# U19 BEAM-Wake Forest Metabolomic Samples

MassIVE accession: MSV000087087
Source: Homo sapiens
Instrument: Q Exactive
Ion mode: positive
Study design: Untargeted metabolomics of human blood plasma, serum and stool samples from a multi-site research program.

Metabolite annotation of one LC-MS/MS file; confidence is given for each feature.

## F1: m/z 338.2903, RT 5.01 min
[57.070, 172] "C4H9+"
[64.978, 55]
[71.086, 290] "C5H11+"
[82.996, 59]
[85.101, 290] "C6H13+"
[87.894, 56]
[89.060, 999]
[89.114, 52]
[90.977, 100]
[91.889, 198]
[105.911, 51]
[133.086, 334]
[177.113, 68]
[195.124, 333] "C8H19O5+ (C9H21N lost)"
[209.080, 80]
[296.150, 85]
[312.946, 59]
[321.265, 351] "C17H37O5+ (NH3 lost)"
Result: Likely formula C17H36O5 ([M+NH4]+, ion C17H40NO5+). (p = 0.96).
Candidates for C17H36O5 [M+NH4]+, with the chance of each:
  2-[2-[2-(2-nonoxyethoxy)ethoxy]ethoxy]ethanol, CCCCCCCCCOCCOCCOCCOCCO, p=0.29
  2-[2-[2-[2-(7-methyloctoxy)ethoxy]ethoxy]ethoxy]ethanol, CC(C)CCCCCCOCCOCCOCCOCCO, p=0.18
  2-[2-[2-[2-(6-methyloctoxy)ethoxy]ethoxy]ethoxy]ethanol, CCC(C)CCCCCOCCOCCOCCOCCO, p=0.09
  other, p=0.44

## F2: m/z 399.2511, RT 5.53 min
[55.055, 361] "C4H7+"
[57.070, 711] "C4H9+"
[59.050, 69] "C3H7O+"
[71.086, 40]
[83.086, 316] "C6H11+"
[98.984, 166] "H4O4P+"
[101.096, 337] "C6H13O+"
[125.001, 45] "C2H6O4P+"
[128.954, 37]
[143.011, 192] "C2H8O5P+"
[184.890, 37]
[199.074, 999] "C6H16O5P+"
[200.077, 69]
[276.831, 39]
[299.162, 400] "C12H28O6P+ (C6H12O lost)"
[300.166, 52]
[399.251, 47] "C18H40O7P+ (precursor)"
Result: [M+H]+ of C18H39O7P: Tri(butoxyethyl)phosphate, CCCCOCCOP(=O)(OCCOCCCC)OCCOCCCC. (p = 0.96).
Candidates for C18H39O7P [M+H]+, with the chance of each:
  Tri(butoxyethyl)phosphate, CCCCOCCOP(=O)(OCCOCCCC)OCCOCCCC, p=0.96
  other, p=0.04

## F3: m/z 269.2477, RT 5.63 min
[55.055, 93] "C4H7+"
[57.070, 73] "C4H9+"
[67.055, 117] "C5H7+"
[69.070, 671] "C5H9+"
[81.070, 152] "C6H9+ (C11H24O2 lost)"
[83.086, 337] "C6H11+ (C11H22O2 lost)"
[85.065, 150] "C5H9O+ (C12H24O lost)"
[95.086, 369] "C7H11+ (C10H22O2 lost)"
[97.101, 191] "C7H13+ (C10H20O2 lost)"
[107.086, 178] "C8H11+ (C9H22O2 lost)"
[109.101, 999] "C8H13+ (C9H20O2 lost)"
[110.105, 81]
[111.117, 193] "C8H15+ (C9H18O2 lost)"
[121.101, 203] "C9H13+ (C8H20O2 lost)"
[123.117, 670] "C9H15+ (C8H18O2 lost)"
[124.121, 55]
[127.112, 222] "C8H15O+ (C9H18O lost)"
[135.003, 78]
[135.117, 170] "C10H15+ (C7H18O2 lost)"
[137.133, 376] "C10H17+ (C7H16O2 lost)"
[138.136, 57]
[149.133, 168]
[151.148, 98] "C11H19+ (C6H14O2 lost)"
[163.148, 157]
[177.164, 120]
[191.180, 205] "C14H23+ (C3H10O2 lost)"
[233.227, 127] "C17H29+ (2 H2O lost)"
[269.248, 104] "C17H33O2+ (precursor)"
Result: Likely formula C17H32O2 ([M+H]+, ion C17H33O2+). (p = 0.86).
Candidates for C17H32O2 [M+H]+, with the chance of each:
  CC(O)CC1C(C)(O)CCC2C(C)(C)CCCC21C, p=0.16
  other, p=0.84

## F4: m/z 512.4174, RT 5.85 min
[89.060, 999] "C4H9O2+"
[90.063, 43]
[133.086, 642] "C6H13O3+"
[177.113, 97] "C8H17O4+"
[239.149, 36]
[327.201, 303] "C14H31O8+ (C12H27N lost)"
[328.205, 41]
Result: Likely formula C26H54O8 ([M+NH4]+, ion C26H58NO8+). (p = 0.96).
Candidates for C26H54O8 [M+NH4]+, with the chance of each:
  Dodecylheptaglycol, CCCCCCCCCCCCOCCOCCOCCOCCOCCOCCOCCO, p=0.30
  CCCCCCCCCCC(C)OCCOCCOCCOCCOCCOCCOCCO (in silico), p=0.05
  other, p=0.65

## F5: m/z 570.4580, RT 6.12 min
[87.044, 55] "C4H7O2+"
[89.060, 999] "C4H9O2+"
[90.063, 45]
[133.086, 692] "C6H13O3+"
[134.090, 46]
[177.112, 161] "C8H17O4+"
[283.175, 30]
[371.228, 148] "C16H35O9+ (C13H29N lost)"
[372.231, 35]
Result: Likely formula C29H60O9 ([M+NH4]+, ion C29H64NO9+). (p = 0.96).
Candidates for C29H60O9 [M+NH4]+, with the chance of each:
  CCCCCCCCCCCC(C)OCCOCCOCCOCCOCCOCCOCCOCCO, p=0.26
  CCCCCCCCCCCCCOCCOCCOCCOCCOCCOCCOCCOCCO, p=0.14
  CCCCCCCCCCC(CC)OCCOCCOCCOCCOCCOCCOCCOCCO (in silico), p=0.04
  CCCCCCC(CCCCCC)OCCOCCOCCOCCOCCOCCOCCOCCO (in silico), p=0.03
  other, p=0.53

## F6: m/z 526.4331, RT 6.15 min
[87.044, 34]
[89.060, 999]
[90.063, 35]
[133.086, 668]
[177.112, 97]
[327.201, 280] "C14H31O8+ (C13H29N lost)"
[328.205, 48]
Result: Likely formula C27H56O8 ([M+NH4]+, ion C27H60NO8+). (p = 0.99).
Candidates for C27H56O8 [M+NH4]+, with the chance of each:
  CCCCCCCCCCCCCOCCOCCOCCOCCOCCOCCOCCO, p=0.19
  CCCCCCCCCCCC(C)OCCOCCOCCOCCOCCOCCOCCO (in silico), p=0.10
  other, p=0.71

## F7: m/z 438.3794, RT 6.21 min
[89.060, 999]
[90.063, 48]
[133.086, 658]
[134.090, 44]
[151.097, 54] "C6H15O4+"
[177.112, 77]
[195.123, 46] "C8H19O5+"
[239.149, 701] "C10H23O6+ (C13H29N lost)"
[240.152, 84]
Result: Likely formula C23H48O6 ([M+NH4]+, ion C23H52NO6+). (p = 0.90).
Candidates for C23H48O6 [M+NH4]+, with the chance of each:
  2-[2-[2-[2-(2-tridecoxyethoxy)ethoxy]ethoxy]ethoxy]ethanol, CCCCCCCCCCCCCOCCOCCOCCOCCOCCO, p=0.13
  CCCCCCCCCCCC(C)OCCOCCOCCOCCOCCO (in silico), p=0.08
  CCCCCCCC(CCCCC)OCCOCCOCCOCCOCCO, p=0.03
  other, p=0.76

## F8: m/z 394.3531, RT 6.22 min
[89.060, 959]
[90.063, 37]
[107.070, 70] "C4H11O3+"
[133.086, 488]
[134.090, 36]
[151.097, 79] "C6H15O4+"
[177.113, 84]
[195.123, 999] "C8H19O5+ (C13H29N lost)"
[196.127, 82]
Result: Likely formula C21H44O5 ([M+NH4]+, ion C21H48NO5+). Class: Organooxygen compounds. (p = 0.98).
Candidates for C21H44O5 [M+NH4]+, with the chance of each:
  2-[2-[2-(2-tridecoxyethoxy)ethoxy]ethoxy]ethanol, CCCCCCCCCCCCCOCCOCCOCCOCCO, p=0.13
  2-[2-[2-(2-tridecan-7-yloxyethoxy)ethoxy]ethoxy]ethanol, CCCCCCC(CCCCCC)OCCOCCOCCOCCO, p=0.06
  CCCCCCCCCCCC(C)OCCOCCOCCOCCO (in silico), p=0.04
  other, p=0.77

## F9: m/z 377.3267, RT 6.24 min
[89.060, 999]
[90.063, 32]
[90.977, 274]
[91.889, 63]
[106.951, 51]
[133.086, 409]
[151.097, 164] "C6H15O4+"
[158.964, 64]
[177.113, 42]
[184.889, 91]
[195.123, 443] "C8H19O5+ (C13H26 lost)"
[196.127, 37]
[240.903, 39]
Result: Likely formula C21H44O5 ([M+H]+, ion C21H45O5+). (p = 0.98).
Candidates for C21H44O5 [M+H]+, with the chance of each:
  2-[2-[2-(2-tridecoxyethoxy)ethoxy]ethoxy]ethanol, CCCCCCCCCCCCCOCCOCCOCCOCCO, p=0.46
  2-[2-[2-[2-(11-methyldodecoxy)ethoxy]ethoxy]ethoxy]ethanol, CC(C)CCCCCCCCCCOCCOCCOCCOCCO, p=0.03
  other, p=0.51

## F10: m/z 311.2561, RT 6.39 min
[69.070, 98] "C5H9+"
[83.086, 44] "C6H11+"
[90.977, 135]
[91.888, 132]
[95.086, 67] "C7H11+"
[109.101, 41] "C8H13+"
[111.117, 49] "C8H15+"
[123.042, 173]
[123.117, 64] "C9H15+ (C8H21NaO3 lost)"
[137.057, 52]
[149.133, 40] "C11H17+ (C6H19NaO3 lost)"
[152.126, 34]
[175.034, 52]
[181.084, 71]
[184.890, 59]
[237.110, 86]
[282.118, 39]
[311.256, 999] "C17H36NaO3+ (precursor)"
Result: Likely formula C17H36O3 ([M+Na]+, ion C17H36NaO3+). Class: Organooxygen compounds. Another ion of the same compound would help confirm this. (p = 0.92)

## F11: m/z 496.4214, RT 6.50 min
[89.060, 999]
[90.063, 31]
[91.888, 36]
[133.086, 579]
[134.089, 42]
[177.113, 127]
[195.123, 39]
[283.175, 415] "C12H27O7+"
[284.179, 73]
Result: Likely formula C26H54O7 ([M+NH4]+, ion C26H58NO7+). (p = 0.90).
Candidates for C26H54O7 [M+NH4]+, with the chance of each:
  3,6,9,12,15,18-Hexaoxadotriacontan-1-ol, CCCCCCCCCCCCCCOCCOCCOCCOCCOCCOCCO, p=0.30
  CCCCCCCCCCCCC(C)OCCOCCOCCOCCOCCOCCO (in silico), p=0.07
  other, p=0.63

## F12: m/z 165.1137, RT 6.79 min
[59.061, 95] "C2H7N2+ (C6H6N2 lost)"
[83.061, 187] "C4H7N2+ (C4H6N2 lost)"
[107.061, 213] "C6H7N2+ (C2H6N2 lost)"
[120.081, 101]
[122.072, 46] "C6H8N3+ (C2H5N lost)"
[123.079, 56]
[124.087, 999] "C6H10N3+ (C2H3N lost)"
[125.071, 117]
[125.082, 175] "C5H9N4+ (C3H4 lost)"
[125.091, 40]
[148.087, 266] "C8H10N3+ (NH3 lost)"
[149.091, 30]
[165.114, 245] "C8H13N4+ (precursor)"
Result: The ion is C8H13N4+. (p = 1.00)
